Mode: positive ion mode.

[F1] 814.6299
W (<15%): 86.0968	124.9998	185.0765	673.6118 [C44H81O4+]. S (>50%): 184.0729 [C5H15NO4P+].
Ion formula C46H89NO8P+; adduct and structure open. Likely class: Glycerophospholipids. Observed at 815 s. Collision energy 25.

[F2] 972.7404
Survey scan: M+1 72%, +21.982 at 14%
W (<15%): 86.0968 [C5H12N+]	124.9998	972.7414 [C58H103NO8P+ (precursor)]. S (>50%): 184.0729 [C5H15NO4P+].
Likely formula C58H102NO8P ([M+H]+, ion C58H103NO8P+). Observed at 815 s. Collision energy 25.

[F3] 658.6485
W (<15%): 81.0705	121.1013	252.2683 [C17H34N+]	262.2521	280.2984	290.2838 [C20H36N+]	310.3100 [C20H40NO+]	341.2830	342.2866	628.6395	640.6403 [C44H82NO+ (loss of H2O)]. M (15-50%): 282.2787 [C18H36NO+]. S (>50%): 264.2681 [C18H34N+]	292.2992 [C20H38N+].
Likely formula C44H85NO3 ([M+H-H2O]+, ion C44H84NO2+). Likely class: Sphingolipids. Observed at 816 s. Collision energy 25.

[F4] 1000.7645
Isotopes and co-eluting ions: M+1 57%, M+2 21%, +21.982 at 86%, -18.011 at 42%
W (<15%): 184.0726	252.2683 [C17H34N+]	280.2987	282.2787 [C18H36NO+]	310.3097	628.6392 [C43H82NO+]	642.6525	802.5642	820.7075	982.7512. M (15-50%): 640.6372. S (>50%): 264.2680 [C18H34N+]	292.2992 [C20H38N+]	658.6485 [C44H84NO2+].
Likely formula C56H105NO13 ([M+H]+, ion C56H106NO13+). Likely class: Sphingolipids. Observed at 818 s. Collision energy 25.

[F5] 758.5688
W (<15%): 81.0703 [C6H9+]	83.0859 [C6H11+]	95.0857 [C7H11+]	97.1014 [C7H13+]	121.1011 [C9H13+]	135.1166 [C10H15+]	322.3463 [C22H44N+]	364.2604 [C18H39NO4P+]. M (15-50%): 184.0729 [C5H15NO4P+]	392.2913 [C24H40O4+•]	420.3229 [C22H47NO4P+]. S (>50%): 339.2887 [C21H39O3+]	367.3199 [C23H43O3+]	395.3512 [C25H47O3+].
Ion formula probably C42H81NO8P+. Observed at 818 s. Collision energy 25.

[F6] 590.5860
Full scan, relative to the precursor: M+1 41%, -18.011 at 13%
W (<15%): 224.2372 [C15H30N+]	238.2525 [C16H32N+]	252.2693	254.2474 [C16H32NO+]	282.2792	340.3585	354.3733	560.5732	572.5750. M (15-50%): 264.2682 [C18H34N+]	268.2630 [C17H34NO+]	590.5861 [C39H76NO2+ (precursor)]. S (>50%): 236.2368 [C16H30N+]	250.2524 [C17H32N+].
Ion formula C39H76NO2+; adduct and structure open. Observed at 819 s. Collision energy 25.

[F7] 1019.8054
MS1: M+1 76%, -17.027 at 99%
W (<15%): 252.2678	282.2787 [C18H36NO+]	368.3885	602.6227 [C41H80NO+]	616.6370	633.6347	794.6859	817.6710	839.6465. M (15-50%): 184.0729 [C9H12O4+•]	614.6220 [C42H80NO+]	956.7372. S (>50%): 264.2681 [C18H34N+]	632.6328 [C42H82NO2+].
Likely formula C56H107NO13 ([M+NH4]+, ion C56H111N2O13+). Observed at 821 s. Collision energy 25.
Chance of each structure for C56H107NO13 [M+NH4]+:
  CCCCCCCCCCCCCC=CC(O)C(COC1OC(COC2OC(CO)C(O)C(O)C2O)C(O)C(O)C1O)NC(=O)CCCCCCCCCCCCCCCCCCCCCCCCC (0.13)
  CCCCCCCCCCCCCC=CC(O)C(COC1OC(CO)C(O)C(OC2OC(CO)C(O)C(O)C2O)C1O)NC(=O)CCCCCCCCCCCCCCCCCCCCCCCCC (0.11)
  CCCCCCCCCCCCCC=CC(O)C(COC1OC(CO)C(O)C(O)C1OC1OC(CO)C(O)C(O)C1O)NC(=O)CCCCCCCCCCCCCCCCCCCCCCCCC (0.08)
  none of these (0.68)

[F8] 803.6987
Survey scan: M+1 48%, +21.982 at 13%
W (<15%): 86.0968	124.9998	185.0766	803.7037 [C46H96N2O6P+ (precursor)]. S (>50%): 184.0729 [C5H15NO4P+].
Likely formula C46H95N2O6P ([M+H]+, ion C46H96N2O6P+). Likely class: Sphingolipids. Observed at 821 s. Collision energy 25.

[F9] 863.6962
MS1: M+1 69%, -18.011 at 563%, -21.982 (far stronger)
W (<15%): 86.0957 [C5H12N+]	146.9815 [C2H5NaO4P+]	184.0732	640.6392	658.6466. M (15-50%): 863.6955 [C49H97N2NaO6P+ (precursor)]. S (>50%): 680.6301 [C44H83NNaO2+]	804.6221.
Likely formula C49H97N2O6P ([M+Na]+, ion C49H97N2NaO6P+). Observed at 822 s. Collision energy 25.

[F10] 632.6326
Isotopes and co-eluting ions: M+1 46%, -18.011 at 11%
W (<15%): 252.2681 [C17H34N+]	292.2996	333.1693	334.1723	368.3886	602.6221	614.6216	632.6332 [C42H82NO2+ (precursor)]. M (15-50%): 282.2786 [C18H36NO+]. S (>50%): 264.2680 [C18H34N+].
Ion formula C42H82NO2+; adduct and structure open. Likely class: Sphingolipids. Possibly an in-source product of F7. Observed at 822 s. Collision energy 25.

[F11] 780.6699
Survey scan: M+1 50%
W (<15%): 238.2527	252.2681 [C17H34N+]	268.2635	278.2845	282.2786 [C18H36NO+]	354.3719	588.6071	600.6065 [C41H78NO+]	602.6224 [C41H80NO+]	618.6176 [C41H80NO2+]	737.5441. M (15-50%): 250.2526 [C17H32N+]	780.6731 [C47H90NO7+ (precursor)]. S (>50%): 264.2680 [C18H34N+].
Likely formula C47H91NO8 ([M+H-H2O]+, ion C47H90NO7+). Likely class: Sphingolipids. Observed at 822 s. Collision energy 25.

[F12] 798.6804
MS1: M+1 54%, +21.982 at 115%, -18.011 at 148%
W (<15%): 238.2520	252.2683 [C17H34N+]	268.2626	282.2787 [C18H36NO+]	354.3724	588.6027	600.6065 [C41H78NO+]	602.6194	780.6700 [C47H90NO7+ (loss of H2O)]	798.6779 [C47H92NO8+ (precursor)]. M (15-50%): 184.0730	250.2524 [C17H32N+]	618.6171 [C41H80NO2+]. S (>50%): 264.2680 [C18H34N+].
Head-group and chain ions give hexosylceramide: HexCer 18:1;O2/23:0, C47H91NO8, [M+H]+. Observed at 823 s. Collision energy 25.

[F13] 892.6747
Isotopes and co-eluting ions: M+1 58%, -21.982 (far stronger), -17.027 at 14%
W (<15%): 81.0704	83.0859	95.0859	97.1011	185.0768	467.2513	551.3458. M (15-50%): 86.0968 [C5H12N+]	184.0730	687.6274. S (>50%): 146.9815 [C2H5NaO4P+]	709.6094	833.6012 [C47H87NaO8P+ (loss of C3H9N)]	892.6750 [C50H96NNaO8P+ (precursor)].
Likely formula C50H96NO8P ([M+Na]+, ion C50H96NNaO8P+). Observed at 824 s. Collision energy 25.

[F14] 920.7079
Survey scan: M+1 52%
W (<15%): 86.0968	124.9998	920.7078 [C54H99NO8P+ (precursor)]. S (>50%): 184.0729 [C5H15NO4P+].
Likely formula C54H98NO8P ([M+H]+, ion C54H99NO8P+). Likely class: Glycerophospholipids. Observed at 824 s. Collision energy 25.

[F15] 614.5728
W (<15%): 368.3878	579.5338. S (>50%): 264.2679 [C18H34N+].
Ion formula C37H76NO5+; adduct and structure open. Observed at 825 s. Collision energy 25.

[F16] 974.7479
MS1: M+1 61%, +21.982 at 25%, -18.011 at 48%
W (<15%): 252.2680 [C17H34N+]	282.2787 [C18H36NO+]	368.3872	602.6227 [C41H80NO+]	614.6227 [C42H80NO+]	616.6354	794.6771	956.7360. M (15-50%): 632.6327 [C42H82NO2+]. S (>50%): 264.2681 [C18H34N+].
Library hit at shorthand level: Hex2Cer 18:1;O2/24:0 | C54H103NO13 | [M+H]+. Observed at 825 s. Collision energy 25.

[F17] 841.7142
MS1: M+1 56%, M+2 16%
W (<15%): 86.0968	124.9997	841.7109 [C49H98N2O6P+ (precursor)]. S (>50%): 184.0729 [C5H15NO4P+].
Lipid SM 44:2;O2 (C49H97N2O6P, [M+H]+); chains and positions are not fixed. Observed at 826 s. Collision energy 25.

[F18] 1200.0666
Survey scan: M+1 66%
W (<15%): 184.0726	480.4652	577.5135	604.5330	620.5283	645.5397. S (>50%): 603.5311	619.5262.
Unassigned. Observed at 826 s. Collision energy 25.

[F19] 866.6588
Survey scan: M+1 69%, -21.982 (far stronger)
W (<15%): 81.0702	95.0858	97.1016	109.1013	467.2535	681.6313	682.6335. M (15-50%): 86.0968 [C5H12N+]	661.6115. S (>50%): 146.9815 [C2H5NaO4P+]	184.0730	683.5927	807.5862 [C45H85NaO8P+ (loss of C3H9N)]	866.6602 [C48H94NNaO8P+ (precursor)].
Lipid PC 40:1 (C48H94NO8P, [M+Na]+); chains and positions are not fixed. This ion alone may not settle the call. Observed at 827 s. Collision energy 25.

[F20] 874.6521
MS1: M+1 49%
W (<15%): 81.0703 [C6H9+]	83.0859	86.0968 [C5H12N+]	95.0858 [C7H11+]	97.1013 [C7H13+]	109.1013	187.0810	265.2518	352.2838	815.5877. M (15-50%): 185.0766	186.0775. S (>50%): 184.0730 [C5H15NO4P+]	689.6428 [C45H85O4+].
Likely formula C48H92NO10P ([M+H]+, ion C48H93NO10P+). Likely class: Glycerophospholipids. Observed at 827 s. Collision energy 25.

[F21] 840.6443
W (<15%): 87.1001	104.1070	125.0000	148.9856	617.6285	654.6159. M (15-50%): 86.0968 [C5H12N+]	146.9815 [C2H5NaO4P+]	655.6183	656.6212 [C40H82NO5+]	780.6125. S (>50%): 184.0729	657.6250	781.6161.
Ion formula C46H92NNaO8P+; adduct and structure open. Likely class: Glycerophospholipids. This ion alone may not settle the call. Observed at 828 s. Collision energy 25.

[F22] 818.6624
W (<15%): 86.0968	87.1000	124.9997	187.0808. M (15-50%): 185.0764	186.0774. S (>50%): 184.0728 [C5H15NO4P+].
Likely formula C46H92NO8P ([M+H]+, ion C46H93NO8P+). Likely class: Glycerophospholipids. Observed at 829 s. Collision energy 25.

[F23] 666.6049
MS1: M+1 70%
W (<15%): 81.0703 [C6H9+]	83.0859 [C6H11+]	95.0858 [C7H11+]	97.1014 [C7H13+]	109.1013 [C8H13+]	111.1168 [C8H15+]	121.1007 [C9H13+]	135.1168 [C10H15+]	265.2521 [C18H33O+]	293.2821	648.6268. S (>50%): 339.2888 [C21H39O3+]	367.3201 [C23H43O3+]	631.5647 [C41H75O4+ (loss of H2O + NH3)].
Likely formula C41H76O5 ([M+NH4]+, ion C41H80NO5+). Observed at 830 s. Collision energy 25.

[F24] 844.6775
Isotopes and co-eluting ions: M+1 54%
W (<15%): 86.0968	124.9995	844.6769 [C48H95NO8P+ (precursor)]. S (>50%): 184.0728 [C5H15NO4P+].
Likely formula C48H94NO8P ([M+H]+, ion C48H95NO8P+). Observed at 831 s. Collision energy 25.

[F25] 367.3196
W (<15%): 81.0703 [C6H9+]	83.0859 [C6H11+]	85.1015 [C6H13+]	95.0858 [C7H11+]	97.1014 [C7H13+]	107.0857 [C8H11+]	109.1012 [C8H13+]	111.1169 [C8H15+]	121.1011 [C9H13+]	123.1168 [C9H15+]	135.1166 [C10H15+]	149.1323 [C11H17+]	293.2837 [C20H37O+ (loss of C3H6O2)]. S (>50%): 367.3200 [C23H43O3+ (precursor)].
Ion formula C23H43O3+; adduct and structure open. Likely class: Glycerolipids. Observed at 833 s. Collision energy 25.

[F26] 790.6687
W (<15%): 86.0968	124.9998	185.0766	186.0777	605.5492	790.6706 [C45H93NO7P+ (precursor)]. S (>50%): 184.0729 [C5H15NO4P+].
ether phosphatidylcholine; PC O-37:0; C45H92NO7P; [M+H]+. Observed at 833 s. Collision energy 25.

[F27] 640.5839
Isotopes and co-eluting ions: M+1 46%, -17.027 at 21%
W (<15%): 81.0702 [C6H9+]	83.0861 [C6H11+]	95.0861 [C7H11+]	97.1014 [C7H13+]	109.1013 [C8H13+]	121.1010	262.2513	264.2687 [C18H34N+]	265.2522 [C18H33O+]	290.2838 [C20H36N+]	313.2736 [C19H37O3+]. S (>50%): 339.2888 [C21H39O3+]	341.3045 [C21H41O3+]	605.5494 [C39H73O4+ (loss of H2O + NH3)].
diacylglycerol; DG 18:0_18:1; C39H74O5; [M+NH4]+. Observed at 834 s. Collision energy 25.

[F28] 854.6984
W (<15%): 86.0968 [C5H12N+]	87.0998	104.1072	124.9999	163.9593	633.3899	671.5944	794.5813	796.5857. M (15-50%): 162.9553	795.5839. S (>50%): 184.0729 [C5H15NO4P+].
Likely formula C50H96NO7P ([M+H]+, ion C50H97NO7P+). Likely class: Glycerophospholipids. Observed at 835 s. Collision energy 25.

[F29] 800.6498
W (<15%): 86.0968	124.9999	185.0764	186.0772	659.5941. S (>50%): 184.0729 [C5H15NO4P+].
ether phosphatidylcholine; PC O-38:2; C46H90NO7P; [M+H]+. Only the total of carbons and double bonds is known. Observed at 835 s. Collision energy 25.

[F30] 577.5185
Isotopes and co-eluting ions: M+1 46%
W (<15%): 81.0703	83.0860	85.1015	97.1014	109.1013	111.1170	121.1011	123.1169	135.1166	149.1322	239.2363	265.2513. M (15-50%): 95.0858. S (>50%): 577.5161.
Not annotated. Observed at 840 s. Collision energy 25.

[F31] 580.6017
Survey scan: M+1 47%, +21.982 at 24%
W (<15%): 81.0703	83.0859	85.1017	95.0857 [C7H11+]	97.1014 [C7H13+]	109.1012 [C8H13+]	111.1169 [C8H15+]	240.2673	284.2959 [C18H38NO+]	296.3309 [C20H42N+]. M (15-50%): 286.3099 [C18H40NO+]	312.3254 [C20H42NO+]. S (>50%): 268.2993 [C18H38N+]	562.5911 [C38H76NO+ (loss of H2O)].
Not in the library, but it fragments like Cer 38:0;O2 offset by -15.9949 = -O. Likely C38H77NO2, observed as [M+H]+. Most simply one oxygen fewer (a deoxy form), position undetermined. The scaffold is a hypothesis. Observed at 840 s. Collision energy 25.

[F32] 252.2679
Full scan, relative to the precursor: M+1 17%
W (<15%): 81.0702 [C6H9+]	83.0858 [C6H11+]	95.0858 [C7H11+]	97.0646	97.1012 [C7H13+]	109.1015 [C8H13+]	123.1165 [C9H15+]	216.1826	234.1500	234.1927. S (>50%): 252.2678 [C17H34N+ (precursor)].
Ion formula C17H34N+; adduct and structure open. May be an in-source fragment. Observed at 842 s. Collision energy 25.

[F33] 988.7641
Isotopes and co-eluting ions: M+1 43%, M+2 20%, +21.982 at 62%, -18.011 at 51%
W (<15%): 184.0727	252.2679 [C17H34N+]	278.2837 [C19H36N+]	282.2785 [C18H36NO+]	283.2810	296.2937	382.4045	616.6364	628.6374	630.6540	808.7052	970.7540 [C55H104NO12+ (loss of H2O)]. M (15-50%): 646.6479. S (>50%): 264.2679 [C18H34N+].
Likely formula C55H105NO13 ([M+H]+, ion C55H106NO13+). Observed at 842 s. Collision energy 25.

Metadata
Sample origin: Homo sapiens
MS platform: ABI Sciex 6600 TripleTOF
Genotype: wild type
Strain: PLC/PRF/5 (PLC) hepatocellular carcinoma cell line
Material: Cultured cells
Sample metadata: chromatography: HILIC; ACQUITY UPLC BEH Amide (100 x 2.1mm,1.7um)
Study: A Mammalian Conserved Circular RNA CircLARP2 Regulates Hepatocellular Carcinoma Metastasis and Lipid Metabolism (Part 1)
